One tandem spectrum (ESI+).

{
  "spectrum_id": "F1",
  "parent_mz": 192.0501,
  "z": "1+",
  "peakList": [[88.0398, 294, "C3H6NO2+ (loss of C3H4O4)"], [90.9481, 85], [100.0220, 101], [103.0219, 67], [111.0079, 223, "C5H3O3+ (loss of CH7NO3)"], [135.0678, 96], [139.0026, 511], [146.0272, 289], [146.0446, 364, "C5H8NO4+ (loss of CH2O2)"], [157.0130, 999, "C6H5O5+ (loss of H2O + NH3)"]]
}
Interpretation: The ion is C6H10NO6+. Confidence 1.00. RT = 103 s.
Candidates, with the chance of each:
- Aconitic acid, O=C(O)C=C(CC(=O)O)C(=O)O as [M+NH4]+, p=0.24
- Nitrilotriacetic acid, O=C(O)CN(CC(=O)O)CC(=O)O as [M+H]+, p=0.05
- 3-carbamoyl-3-hydroxypentanedioic acid, NC(=O)C(O)(CC(=O)O)CC(=O)O as [M+H]+, p=0.05
- NC(CC(=O)O)C(C(=O)O)C(=O)O as [M+H]+ (in silico), p=0.04
- 3,4-dihydroxyhexa-2,4-dienedioic acid, O=C(O)C=C(O)C(O)=CC(=O)O as [M+NH4]+, p=0.04
- none of these, p=0.58

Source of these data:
Species: Homo sapiens
Study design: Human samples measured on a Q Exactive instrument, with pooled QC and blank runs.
Run details: method: Q Exactive
Dataset: data grenoble-08-06-2020-blabla
